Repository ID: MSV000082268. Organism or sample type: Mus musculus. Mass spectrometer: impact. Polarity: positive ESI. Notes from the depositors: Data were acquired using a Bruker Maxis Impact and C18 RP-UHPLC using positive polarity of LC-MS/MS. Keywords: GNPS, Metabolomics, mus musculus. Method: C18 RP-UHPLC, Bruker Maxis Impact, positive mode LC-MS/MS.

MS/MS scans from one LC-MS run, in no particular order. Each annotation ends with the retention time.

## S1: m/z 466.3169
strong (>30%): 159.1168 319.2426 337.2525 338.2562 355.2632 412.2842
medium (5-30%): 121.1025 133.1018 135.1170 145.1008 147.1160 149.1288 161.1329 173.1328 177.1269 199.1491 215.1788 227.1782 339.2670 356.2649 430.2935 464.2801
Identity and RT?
C26H43NO6, seen as [M+H]+. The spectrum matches glycohyocholic acid, C1(O)CCC2(C)C(C1)C(O)C(O)C1C3CCC(C(C)CCC(=O)NCC(=O)O)C3(C)CCC12 (MSI level 2). Class: Steroids and steroid derivatives. RT = 4.4 min.
Peak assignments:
  430.2935 C26H40NO4+ (2 H2O lost)
  412.2842 C26H38NO3+ (3 H2O lost)
  355.2632 C24H35O2+
  337.2525 C24H33O+
  319.2426 C24H31+
  215.1788 C16H23+
  199.1491 C15H19+
  177.1269 C12H17O+
  173.1328 C13H17+
  161.1329 C12H17+
  159.1168 C12H15+
  147.1160 C11H15+
  145.1008 C11H13+
  135.1170 C10H15+
  133.1018 C10H13+

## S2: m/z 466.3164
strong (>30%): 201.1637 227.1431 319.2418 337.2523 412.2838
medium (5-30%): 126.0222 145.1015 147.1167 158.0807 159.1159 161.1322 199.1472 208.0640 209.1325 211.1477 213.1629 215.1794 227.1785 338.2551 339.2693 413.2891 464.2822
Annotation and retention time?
Formula C26H43NO6, ion [M+H]+. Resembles glycocholic acid (CC(CCC(O)=NCC(=O)O)C1CCC2C3C(O)CC4CC(O)CCC4(C)C3CC(O)C12C) but not peak for peak; possibly an isomer. Ambiguous: glycohyocholic acid (CC(CCC(=O)NCC(=O)O)C1CCC2C3C(O)C(O)C4CC(O)CCC4(C)C3CCC12C) fits too. RT = 4.8 min.
Peak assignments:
  412.2838 C26H38NO3+ (3 H2O lost)
  337.2523 C24H33O+
  319.2418 C24H31+
  227.1785 C17H23+
  227.1431 C16H19O+
  213.1629 C16H21+
  211.1477 C16H19+
  209.1325 C16H17+
  201.1637 C15H21+
  199.1472 C15H19+
  161.1322 C12H17+
  159.1159 C12H15+
  158.0807 C7H12NO3+
  147.1167 C11H15+
  145.1015 C11H13+

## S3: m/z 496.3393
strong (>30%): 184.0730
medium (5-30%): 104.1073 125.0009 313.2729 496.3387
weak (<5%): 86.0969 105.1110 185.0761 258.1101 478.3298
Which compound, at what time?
lysophosphatidylcholine; LPC 16:0; C24H50NO7P; [M+H]+. RT = 6.5 min.
Peak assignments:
  496.3387 C24H51NO7P+ (precursor)
  313.2729 C19H37O3+
  184.0730 C5H15NO4P+
  104.1073 C5H14NO+

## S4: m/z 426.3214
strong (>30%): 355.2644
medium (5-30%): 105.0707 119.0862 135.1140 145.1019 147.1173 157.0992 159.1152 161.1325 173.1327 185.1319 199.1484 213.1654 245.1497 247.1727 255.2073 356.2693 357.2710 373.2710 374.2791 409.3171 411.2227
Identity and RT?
cholic acid, CC(CCC(=O)O)C1CCC2C3C(O)CC4CC(O)CCC4(C)C3CC(O)C12C or a close isomer (C24H40O5, [M+NH4]+). Class: Steroids and steroid derivatives. (p = 0.95). RT = 5.3 min.
Peak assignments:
  355.2644 C24H35O2+ (H9NO3 lost)
  199.1484 C15H19+
  185.1319 C14H17+
  173.1327 C13H17+
  161.1325 C12H17+
  147.1173 C11H15+
  145.1019 C11H13+
  119.0862 C9H11+
  105.0707 C8H9+
Candidates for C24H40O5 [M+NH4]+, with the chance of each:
  cholic acid, CC(CCC(=O)O)C1CCC2C3C(O)CC4CC(O)CCC4(C)C3CC(O)C12C: 44%
  Muricholic acid, CC(CCC(=O)O)C1CCC2C3C(O)C(O)C4CC(O)CCC4(C)C3CCC12C: 10%
  CC(CCC(=O)O)C1C(O)CC2C3C(O)CC4CCCCC4(C)C3CC(O)C21C: 7%
  CC(CCC(=O)O)C1CC(O)C2C3CCC4CC(O)CCC4(C)C3C(O)CC12C: 5%
  1,3,12-Trihydroxycholan-24-oic acid, CC(CCC(=O)O)C1CCC2C3CCC4CC(O)CC(O)C4(C)C3CC(O)C12C: 4%
  other: 30%

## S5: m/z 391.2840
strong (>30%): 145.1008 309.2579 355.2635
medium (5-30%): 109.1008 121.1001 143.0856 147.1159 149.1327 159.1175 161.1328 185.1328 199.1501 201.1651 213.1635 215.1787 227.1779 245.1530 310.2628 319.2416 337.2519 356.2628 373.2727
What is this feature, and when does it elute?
Neutral formula C24H38O4 ([M+H]+); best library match 12-Ketolithocholic acid, SMILES CC(CCC(=O)O)C1CCC2C3CCC4CC(O)CCC4(C)C3CC(=O)C12C. Belongs to Steroids and steroid derivatives. RT = 5.7 min.
Peak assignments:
  373.2727 C24H37O3+ (H2O lost)
  355.2635 C24H35O2+ (2 H2O lost)
  337.2519 C24H33O+ (3 H2O lost)
  319.2416 C24H31+ (H8O4 lost)
  309.2579 C23H33+ (CH6O4 lost)
  245.1530 C16H21O2+
  215.1787 C16H23+
  213.1635 C16H21+
  185.1328 C14H17+
  161.1328 C12H17+
  159.1175 C12H15+
  149.1327 C11H17+
  147.1159 C11H15+
  145.1008 C11H13+
  109.1008 C8H13+

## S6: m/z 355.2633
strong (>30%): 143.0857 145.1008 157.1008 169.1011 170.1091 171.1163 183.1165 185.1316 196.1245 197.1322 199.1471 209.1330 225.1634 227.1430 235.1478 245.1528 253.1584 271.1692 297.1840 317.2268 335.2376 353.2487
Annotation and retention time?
The ion is C24H35O2+. (p = 0.92). RT = 4.9 min.
Peak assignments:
  297.1840 C20H25O2+ (C4H10 lost)
  271.1692 C18H23O2+ (C6H12 lost)
  253.1584 C18H21O+
  245.1528 C16H21O2+
  227.1430 C16H19O+
  225.1634 C17H21+
  209.1330 C16H17+
  199.1471 C15H19+
  197.1322 C15H17+
  196.1245 C15H16+•
  185.1316 C14H17+
  183.1165 C14H15+
  171.1163 C13H15+
  170.1091 C13H14+•
  169.1011 C13H13+
  157.1008 C12H13+
  145.1008 C11H13+
  143.0857 C11H11+
Candidates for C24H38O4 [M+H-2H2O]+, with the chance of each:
  Apocholic acid, CC(CCC(=O)O)C1CCC2=C3CCC4CC(O)CCC4(C)C3CC(O)C21C: 5%
  3a,7k-chenodeoxy-cholic-acid, CC(CCC(=O)O)C1CCC2C3C(=O)CC4CC(O)CCC4(C)C3CCC12C: 5%
  other: 90%

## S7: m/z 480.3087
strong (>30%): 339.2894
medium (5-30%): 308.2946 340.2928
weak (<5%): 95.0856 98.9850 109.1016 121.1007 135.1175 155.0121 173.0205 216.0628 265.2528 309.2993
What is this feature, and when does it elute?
LPE 18:1, C23H46NO7P, [M+H]+; lysophosphatidylethanolamine by its class-specific fragments. The chain is known only by its carbons and double bonds. RT = 6.6 min.
Peak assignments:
  339.2894 C21H39O3+
  308.2946 C20H38NO+
  265.2528 C18H33O+

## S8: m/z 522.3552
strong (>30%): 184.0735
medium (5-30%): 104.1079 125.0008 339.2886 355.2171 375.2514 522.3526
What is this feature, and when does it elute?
Lipid: LPC 18:1 (C26H52NO7P, [M+H]+). The chain is known only by its carbons and double bonds. RT = 6.7 min.
Peak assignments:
  522.3526 C26H53NO7P+ (precursor)
  375.2514 C23H35O4+
  339.2886 C21H39O3+
  184.0735 C5H15NO4P+
  125.0008 C2H6O4P+
  104.1079 C5H14NO+

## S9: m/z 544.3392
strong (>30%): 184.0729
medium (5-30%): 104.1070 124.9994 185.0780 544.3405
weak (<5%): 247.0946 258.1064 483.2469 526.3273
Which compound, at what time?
LPC 20:4, C28H50NO7P, [M+H]+; lysophosphatidylcholine by its class-specific fragments. The chain is known only by its carbons and double bonds. RT = 6.3 min.
Peak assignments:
  544.3405 C28H51NO7P+ (precursor)
  184.0729 C5H15NO4P+
  124.9994 C2H6O4P+
  104.1070 C5H14NO+

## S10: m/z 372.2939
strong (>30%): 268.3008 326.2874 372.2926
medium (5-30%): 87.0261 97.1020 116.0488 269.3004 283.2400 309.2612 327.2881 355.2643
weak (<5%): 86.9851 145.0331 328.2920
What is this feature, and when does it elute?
C21H42NO2S+; most likely C21H41NO2S as [M+H]+. No structure assigned. Class: Carboxylic acids and derivatives. (p = 0.90). RT = 8.3 min.
Peak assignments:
  372.2926 C21H42NO2S+ (precursor)
  326.2874 C20H40NS+ (CH2O2 lost)
  309.2612 C20H37S+ (CH5NO2 lost)
  268.3008 C18H38N+
  97.1020 C7H13+
  87.0261 C4H7S+
Candidates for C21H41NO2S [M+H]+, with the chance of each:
  CCCCCCCCCCCCCCCCCC1NC(C(=O)O)CS1 (in silico): 15%
  CCCCCCCCCCCCCC=CCCCNC(CS)C(=O)O (in silico): 5%
  other: 80%

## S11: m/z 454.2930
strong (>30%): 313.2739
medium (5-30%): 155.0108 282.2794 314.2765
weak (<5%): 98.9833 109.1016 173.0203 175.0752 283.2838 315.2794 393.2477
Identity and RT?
Level 3: LPE 16:0 | C21H44NO7P | [M+H]+. RT = 6.4 min.
Peak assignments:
  313.2739 C19H37O3+
  282.2794 C18H36NO+
  155.0108 C3H8O5P+

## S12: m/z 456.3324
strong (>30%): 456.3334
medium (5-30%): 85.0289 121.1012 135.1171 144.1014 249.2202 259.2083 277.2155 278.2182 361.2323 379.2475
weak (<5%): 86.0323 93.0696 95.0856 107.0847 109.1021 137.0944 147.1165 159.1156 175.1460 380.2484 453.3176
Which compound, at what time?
acylcarnitine; CAR 18:2;O2; C25H45NO6; [M+H]+. The places of the oxygens and of any double bond are not determined. RT = 5.5 min.
Peak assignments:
  456.3334 C25H46NO6+ (precursor)
  379.2475 C22H35O5+ (C3H11NO lost)
  277.2155 C18H29O2+
  249.2202 C17H29O+
  147.1165 C11H15+
  144.1014 C7H14NO2+
  135.1171 C10H15+
  121.1012 C9H13+
  109.1021 C8H13+
  107.0847 C8H11+
  95.0856 C7H11+
  93.0696 C7H9+
  85.0289 C4H5O2+

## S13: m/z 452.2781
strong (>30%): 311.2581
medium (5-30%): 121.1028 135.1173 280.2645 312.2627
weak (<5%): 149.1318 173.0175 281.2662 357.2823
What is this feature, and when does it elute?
lysophosphatidylethanolamine; LPE 16:1; C21H42NO7P; [M+H]+. RT = 6.0 min.
Peak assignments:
  311.2581 C19H35O3+
  280.2645 C18H34NO+
  135.1173 C10H15+

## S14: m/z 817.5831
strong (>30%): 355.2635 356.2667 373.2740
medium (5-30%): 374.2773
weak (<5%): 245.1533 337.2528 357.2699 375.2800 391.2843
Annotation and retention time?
The ion is C48H81O10+. Class: Steroids and steroid derivatives. (p = 1.00). RT = 5.2 min.
Peak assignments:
  373.2740 C24H37O3+
  355.2635 C24H35O2+
  337.2528 C24H33O+

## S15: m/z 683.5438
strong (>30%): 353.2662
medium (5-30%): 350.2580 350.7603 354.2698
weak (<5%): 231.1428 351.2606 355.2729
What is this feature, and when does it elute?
The ion is C38H76NaO8+. (p = 0.99). RT = 7.9 min.
Peak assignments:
  353.2662 C19H38NaO4+

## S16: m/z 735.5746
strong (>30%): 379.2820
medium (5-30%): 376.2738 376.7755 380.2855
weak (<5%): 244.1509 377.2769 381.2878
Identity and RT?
The ion is C42H80NaO8+. Class: Glycerolipids. (p = 0.95). RT = 8.1 min.
Peak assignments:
  379.2820 C21H40NaO4+

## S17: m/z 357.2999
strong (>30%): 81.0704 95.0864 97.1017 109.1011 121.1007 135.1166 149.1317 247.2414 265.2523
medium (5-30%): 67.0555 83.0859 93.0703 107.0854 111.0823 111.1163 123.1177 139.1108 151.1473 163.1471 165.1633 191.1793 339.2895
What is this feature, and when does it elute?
[M+H]+ of MG 18:1, C21H40O4; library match, given at the level the spectrum supports. (monoacylglycerol). RT = 8.1 min.
Peak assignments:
  339.2895 C21H39O3+ (H2O lost)
  265.2523 C18H33O+ (C3H8O3 lost)
  247.2414 C18H31+
  191.1793 C14H23+
  165.1633 C12H21+
  163.1471 C12H19+
  151.1473 C11H19+
  149.1317 C11H17+
  139.1108 C9H15O+
  135.1166 C10H15+
  123.1177 C9H15+
  121.1007 C9H13+
  111.1163 C8H15+
  109.1011 C8H13+
  107.0854 C8H11+
  97.1017 C7H13+
  95.0864 C7H11+
  93.0703 C7H9+
  83.0859 C6H11+
  81.0704 C6H9+

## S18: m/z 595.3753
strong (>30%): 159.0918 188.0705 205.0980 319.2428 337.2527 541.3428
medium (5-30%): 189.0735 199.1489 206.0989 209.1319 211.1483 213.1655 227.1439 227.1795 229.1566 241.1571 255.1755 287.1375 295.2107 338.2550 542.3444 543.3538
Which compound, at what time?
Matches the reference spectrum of Trp-CA. Formula C35H50N2O6, ion [M+H]+, structure CC(CCC(=O)NC(Cc1c[nH]c2ccccc12)C(=O)O)C1CCC2C3C(O)CC4CC(O)CCC4(C)C3CC(O)C12C. RT = 5.5 min.
Peak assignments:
  541.3428 C35H45N2O3+ (3 H2O lost)
  337.2527 C24H33O+
  319.2428 C24H31+
  295.2107 C14H31O6+
  227.1795 C17H23+
  227.1439 C16H19O+
  211.1483 C16H19+
  209.1319 C16H17+
  205.0980 C11H13N2O2+
  199.1489 C15H19+
  188.0705 C11H10NO2+
  159.0918 C10H11N2+ tryptophan immonium

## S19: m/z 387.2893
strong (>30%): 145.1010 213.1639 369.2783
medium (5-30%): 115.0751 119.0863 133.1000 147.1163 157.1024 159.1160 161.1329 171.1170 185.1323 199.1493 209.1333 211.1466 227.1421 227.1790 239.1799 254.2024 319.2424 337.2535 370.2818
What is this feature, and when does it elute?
The ion is C25H39O3+. Class: Steroids and steroid derivatives. (p = 1.00). RT = 6.0 min.
Peak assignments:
  369.2783 C25H37O2+ (H2O lost)
  337.2535 C24H33O+ (CH6O2 lost)
  319.2424 C24H31+ (CH8O3 lost)
  254.2024 C19H26+•
  239.1799 C18H23+
  227.1790 C17H23+
  227.1421 C16H19O+
  213.1639 C16H21+
  209.1333 C16H17+
  185.1323 C14H17+
  171.1170 C13H15+
  161.1329 C12H17+
  159.1160 C12H15+
  147.1163 C11H15+
  145.1010 C11H13+
  119.0863 C9H11+
  115.0751 C6H11O2+

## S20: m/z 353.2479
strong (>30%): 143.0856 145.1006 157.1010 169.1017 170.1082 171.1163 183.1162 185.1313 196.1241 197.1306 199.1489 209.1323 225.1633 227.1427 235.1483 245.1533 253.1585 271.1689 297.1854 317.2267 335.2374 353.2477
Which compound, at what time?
The ion is C24H33O2+. Class: Steroids and steroid derivatives. Possibly formed in the source. (p = 1.00). RT = 4.9 min.
Peak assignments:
  353.2477 C24H33O2+ (precursor)
  335.2374 C24H31O+ (H2O lost)
  317.2267 C24H29+ (2 H2O lost)
  297.1854 C20H25O2+ (C4H8 lost)
  271.1689 C18H23O2+ (C6H10 lost)
  253.1585 C18H21O+
  245.1533 C16H21O2+
  235.1483 C18H19+
  227.1427 C16H19O+
  225.1633 C17H21+
  209.1323 C16H17+
  199.1489 C15H19+
  196.1241 C15H16+•
  183.1162 C14H15+
  171.1163 C13H15+
  170.1082 C13H14+•
  169.1017 C13H13+
  157.1010 C12H13+
  145.1006 C11H13+
  143.0856 C11H11+

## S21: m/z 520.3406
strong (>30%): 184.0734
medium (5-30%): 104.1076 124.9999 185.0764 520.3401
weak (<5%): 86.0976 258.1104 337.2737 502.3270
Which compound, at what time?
Lipid: LPC 18:2 (C26H50NO7P, [M+H]+). Double-bond position and branching are not determined. RT = 6.3 min.
Peak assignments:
  520.3401 C26H51NO7P+ (precursor)
  502.3270 C26H49NO6P+ (H2O lost)
  184.0734 C5H15NO4P+
  124.9999 C2H6O4P+
  104.1076 C5H14NO+
